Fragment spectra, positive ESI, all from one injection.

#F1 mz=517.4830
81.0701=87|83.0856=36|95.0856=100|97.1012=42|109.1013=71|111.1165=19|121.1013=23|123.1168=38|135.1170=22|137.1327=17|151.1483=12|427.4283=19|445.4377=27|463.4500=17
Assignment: C31H65O5+; most likely C31H64O5 as [M+H]+. No structure assigned. Confidence 0.97. Observed at 492 s.

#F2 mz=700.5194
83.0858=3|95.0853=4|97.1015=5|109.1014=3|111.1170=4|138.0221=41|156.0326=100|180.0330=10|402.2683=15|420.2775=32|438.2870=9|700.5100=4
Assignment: No annotation. Observed at 497 s.

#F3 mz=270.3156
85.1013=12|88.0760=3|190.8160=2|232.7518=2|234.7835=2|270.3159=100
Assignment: Ion formula C18H40N+; adduct and structure open. Confidence 1.00. Observed at 433 s.

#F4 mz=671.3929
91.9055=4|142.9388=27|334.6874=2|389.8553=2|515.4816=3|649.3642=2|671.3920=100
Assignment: No confident match or formula. Observed at 489 s.

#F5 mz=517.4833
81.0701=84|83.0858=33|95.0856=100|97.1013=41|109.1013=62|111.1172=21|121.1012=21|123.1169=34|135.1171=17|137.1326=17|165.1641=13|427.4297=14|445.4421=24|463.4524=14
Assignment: C31H65O5+; most likely C31H64O5 as [M+H]+. No structure assigned. Class: Fatty Acyls. Confidence 0.97. Observed at 454 s.

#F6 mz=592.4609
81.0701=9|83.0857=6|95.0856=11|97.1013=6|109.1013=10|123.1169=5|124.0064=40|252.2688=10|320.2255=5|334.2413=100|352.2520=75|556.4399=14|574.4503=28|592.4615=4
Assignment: Fragments: 352.2520 C17H38NO4S+, 334.2413 C17H36NO3S+. C32H66NO6S+; most likely C32H65NO6S as [M+H]+. No structure assigned. Confidence 0.95. Observed at 473 s.
Chance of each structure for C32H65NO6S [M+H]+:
  CC(C)CCCCCCCCCCCC(O)C(CS(=O)(=O)O)NC(=O)C(O)CCCCCCCCCCC(C)C (0.23)
  CCCCCCCCCCCCCCC(O)C(CS(=O)(=O)O)NC(=O)C(O)CCCCCCCCCCCCC (0.03)
  something else (0.74)

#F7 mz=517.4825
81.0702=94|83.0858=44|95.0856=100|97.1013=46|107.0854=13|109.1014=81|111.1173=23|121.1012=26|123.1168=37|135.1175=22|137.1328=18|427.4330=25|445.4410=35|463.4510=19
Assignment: C31H65O5+; most likely C31H64O5 as [M+H]+. No structure assigned. Confidence 0.97. Observed at 427 s.

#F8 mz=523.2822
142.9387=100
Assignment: No confident match or formula. Observed at 455 s.

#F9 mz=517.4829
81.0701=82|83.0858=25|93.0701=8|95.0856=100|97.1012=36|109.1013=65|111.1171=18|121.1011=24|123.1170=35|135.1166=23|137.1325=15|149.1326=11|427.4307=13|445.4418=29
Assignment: Assigned ions: 95.0856 C7H11+, 81.0701 C6H9+. C31H65O5+; most likely C31H64O5 as [M+H]+. No structure assigned. Confidence 0.97. Observed at 438 s.

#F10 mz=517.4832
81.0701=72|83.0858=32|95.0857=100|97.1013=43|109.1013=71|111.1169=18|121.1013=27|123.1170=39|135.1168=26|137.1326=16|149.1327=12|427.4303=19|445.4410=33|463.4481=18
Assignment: Fragment formulas: 109.1013 C8H13+, 97.1013 C7H13+, 95.0857 C7H11+, 81.0701 C6H9+. C31H65O5+; most likely C31H64O5 as [M+H]+. No structure assigned. Class: Fatty Acyls. Confidence 0.97. Observed at 498 s.

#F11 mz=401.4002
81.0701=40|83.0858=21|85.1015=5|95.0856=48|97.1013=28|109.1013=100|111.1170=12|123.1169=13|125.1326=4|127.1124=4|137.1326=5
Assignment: Assigned ions: 109.1013 C8H13+, 95.0856 C7H11+. C25H53O3+; most likely C25H52O3 as [M+H]+. No structure assigned. Confidence 0.98. Observed at 474 s.

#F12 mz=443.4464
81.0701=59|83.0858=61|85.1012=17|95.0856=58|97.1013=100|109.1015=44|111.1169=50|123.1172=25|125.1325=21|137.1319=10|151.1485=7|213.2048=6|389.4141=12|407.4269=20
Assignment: Assigned ions: 97.1013 C7H13+, 83.0858 C6H11+, 81.0701 C6H9+. C28H59O3+; most likely C28H58O3 as [M+H]+. No structure assigned. Confidence 0.99. Observed at 435 s.
Chance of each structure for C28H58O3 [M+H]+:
  octacosane-1,10,28-triol, OCCCCCCCCCCCCCCCCCCC(O)CCCCCCCCCO (0.17)
  octacosane-1,3,27-triol, CC(O)CCCCCCCCCCCCCCCCCCCCCCCC(O)CCO (0.06)
  something else (0.77)

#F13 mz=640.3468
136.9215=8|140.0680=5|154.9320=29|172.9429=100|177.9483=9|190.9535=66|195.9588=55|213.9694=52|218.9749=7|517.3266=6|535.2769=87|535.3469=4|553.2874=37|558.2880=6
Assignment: Unassigned. Observed at 447 s.

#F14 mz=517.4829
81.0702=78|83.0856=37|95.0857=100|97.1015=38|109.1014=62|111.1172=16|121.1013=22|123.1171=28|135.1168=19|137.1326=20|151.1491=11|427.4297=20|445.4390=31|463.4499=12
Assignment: Assigned ions: 109.1014 C8H13+, 97.1015 C7H13+, 95.0857 C7H11+, 81.0702 C6H9+. C31H65O5+; most likely C31H64O5 as [M+H]+. No structure assigned. Class: Fatty Acyls. Confidence 0.97. Observed at 422 s.

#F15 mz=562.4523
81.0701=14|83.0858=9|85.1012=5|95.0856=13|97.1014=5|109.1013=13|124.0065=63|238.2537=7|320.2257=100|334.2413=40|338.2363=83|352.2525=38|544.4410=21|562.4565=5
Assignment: Fragment formulas: 338.2363 C16H36NO4S+, 334.2413 C17H36NO3S+, 320.2257 C16H34NO3S+, 124.0065 C2H6NO3S+. Level 3: related to the [M+H]+ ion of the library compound, CCCCCCCCCCCCCCCC(O)C(CS(=O)(=O)O)NC(=O)CCCCCCCCCCCCCC, with -C2H4 (-28.0313 Da). 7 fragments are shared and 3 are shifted. Likely C31H63NO5S, observed as [M+H]+. The formula is firmer than the structure. Observed at 498 s.

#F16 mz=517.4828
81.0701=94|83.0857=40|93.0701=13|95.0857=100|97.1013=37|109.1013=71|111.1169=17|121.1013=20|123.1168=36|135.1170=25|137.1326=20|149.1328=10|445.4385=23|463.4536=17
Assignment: C31H65O5+; most likely C31H64O5 as [M+H]+. No structure assigned. Class: Fatty Acyls. Confidence 0.97. Observed at 481 s.

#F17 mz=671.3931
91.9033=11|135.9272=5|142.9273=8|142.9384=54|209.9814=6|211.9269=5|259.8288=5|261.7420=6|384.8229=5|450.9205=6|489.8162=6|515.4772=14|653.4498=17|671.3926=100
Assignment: Not annotated. Observed at 495 s.

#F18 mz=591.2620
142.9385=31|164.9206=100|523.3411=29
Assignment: Unassigned. Observed at 447 s.

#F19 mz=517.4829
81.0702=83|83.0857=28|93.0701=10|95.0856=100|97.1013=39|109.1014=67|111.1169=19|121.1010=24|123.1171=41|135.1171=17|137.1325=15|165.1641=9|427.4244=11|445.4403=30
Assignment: Peaks explained: 109.1014 C8H13+, 97.1013 C7H13+, 95.0856 C7H11+, 81.0702 C6H9+. C31H65O5+; most likely C31H64O5 as [M+H]+. No structure assigned. Confidence 0.97. Observed at 417 s.

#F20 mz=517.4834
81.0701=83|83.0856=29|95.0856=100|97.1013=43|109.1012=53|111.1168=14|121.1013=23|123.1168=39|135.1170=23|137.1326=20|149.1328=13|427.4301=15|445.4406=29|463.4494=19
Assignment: C31H65O5+; most likely C31H64O5 as [M+H]+. No structure assigned. Confidence 0.97. Observed at 464 s.

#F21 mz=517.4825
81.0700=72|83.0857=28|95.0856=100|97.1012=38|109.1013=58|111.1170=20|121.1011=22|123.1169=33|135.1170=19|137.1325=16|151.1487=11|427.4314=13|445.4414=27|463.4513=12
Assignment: C31H65O5+; most likely C31H64O5 as [M+H]+. No structure assigned. Confidence 0.97. Observed at 444 s.

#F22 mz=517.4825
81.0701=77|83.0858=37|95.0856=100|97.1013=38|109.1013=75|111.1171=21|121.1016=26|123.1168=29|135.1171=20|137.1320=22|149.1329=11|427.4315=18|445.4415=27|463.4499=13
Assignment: C31H65O5+; most likely C31H64O5 as [M+H]+. No structure assigned. Class: Fatty Acyls. Confidence 0.97. Observed at 487 s.

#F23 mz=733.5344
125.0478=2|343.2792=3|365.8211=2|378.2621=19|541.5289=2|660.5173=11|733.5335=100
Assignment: Unassigned. Observed at 461 s.

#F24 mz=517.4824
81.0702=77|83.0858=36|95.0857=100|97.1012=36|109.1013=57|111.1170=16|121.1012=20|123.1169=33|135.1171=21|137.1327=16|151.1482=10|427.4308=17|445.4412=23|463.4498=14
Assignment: Fragment formulas: 445.4412 C31H57O+, 109.1013 C8H13+, 97.1012 C7H13+, 95.0857 C7H11+, 83.0858 C6H11+, 81.0702 C6H9+. C31H65O5+; most likely C31H64O5 as [M+H]+. No structure assigned. Confidence 0.97. Observed at 470 s.

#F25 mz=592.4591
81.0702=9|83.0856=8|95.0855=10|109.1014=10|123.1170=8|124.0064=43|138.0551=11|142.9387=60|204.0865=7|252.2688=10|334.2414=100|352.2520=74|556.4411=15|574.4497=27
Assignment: Main product ions: 574.4497 C32H64NO5S+, 352.2520 C17H38NO4S+, 334.2414 C17H36NO3S+, 124.0064 C2H6NO3S+. C32H66NO6S+; most likely C32H65NO6S as [M+H]+. No structure assigned. Class: Fatty Acyls. Confidence 0.91. Observed at 467 s.
Chance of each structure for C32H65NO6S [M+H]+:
  CC(C)CCCCCCCCCCCC(O)C(CS(=O)(=O)O)NC(=O)C(O)CCCCCCCCCCC(C)C (0.23)
  CCCCCCCCCCCCCCC(O)C(CS(=O)(=O)O)NC(=O)C(O)CCCCCCCCCCCCC (0.03)
  something else (0.74)

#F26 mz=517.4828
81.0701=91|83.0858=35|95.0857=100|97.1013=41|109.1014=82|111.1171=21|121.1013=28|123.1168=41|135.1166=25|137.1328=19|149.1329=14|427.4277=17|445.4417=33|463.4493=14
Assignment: C31H65O5+; most likely C31H64O5 as [M+H]+. No structure assigned. Class: Fatty Acyls. Confidence 0.97. Observed at 449 s.

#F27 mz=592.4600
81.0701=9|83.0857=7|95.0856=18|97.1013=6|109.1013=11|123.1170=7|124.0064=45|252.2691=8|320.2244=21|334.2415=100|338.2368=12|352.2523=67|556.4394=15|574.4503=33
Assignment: C32H66NO6S+; most likely C32H65NO6S as [M+H]+. No structure assigned. Confidence 0.95. Observed at 484 s.
Chance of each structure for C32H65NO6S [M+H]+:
  CC(C)CCCCCCCCCCCC(O)C(CS(=O)(=O)O)NC(=O)C(O)CCCCCCCCCCC(C)C (0.23)
  CCCCCCCCCCCCCCC(O)C(CS(=O)(=O)O)NC(=O)C(O)CCCCCCCCCCCCC (0.03)
  something else (0.74)

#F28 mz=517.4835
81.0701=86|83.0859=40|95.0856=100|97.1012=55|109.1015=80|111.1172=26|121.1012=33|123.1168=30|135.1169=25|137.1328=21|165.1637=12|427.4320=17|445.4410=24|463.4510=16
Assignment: Main product ions: 111.1172 C8H15+, 109.1015 C8H13+, 97.1012 C7H13+, 95.0856 C7H11+, 83.0859 C6H11+, 81.0701 C6H9+. C31H65O5+; most likely C31H64O5 as [M+H]+. No structure assigned. Class: Fatty Acyls. Confidence 0.97. Observed at 432 s.

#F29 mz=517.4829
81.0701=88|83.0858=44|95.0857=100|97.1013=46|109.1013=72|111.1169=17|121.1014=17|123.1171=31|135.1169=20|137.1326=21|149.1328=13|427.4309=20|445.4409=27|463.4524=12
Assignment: C31H65O5+; most likely C31H64O5 as [M+H]+. No structure assigned. Class: Fatty Acyls. Confidence 0.97. Observed at 459 s.

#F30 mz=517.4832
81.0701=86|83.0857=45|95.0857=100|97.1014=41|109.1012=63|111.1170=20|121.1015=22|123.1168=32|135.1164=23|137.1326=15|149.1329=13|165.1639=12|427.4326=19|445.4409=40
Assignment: C31H65O5+; most likely C31H64O5 as [M+H]+. No structure assigned. Class: Fatty Acyls. Confidence 0.97. Observed at 476 s.

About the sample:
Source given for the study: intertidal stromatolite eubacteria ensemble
Instrument: Q Exactive
Preparation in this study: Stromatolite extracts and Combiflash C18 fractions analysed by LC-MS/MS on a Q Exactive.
Setting: intertidal pool
Title: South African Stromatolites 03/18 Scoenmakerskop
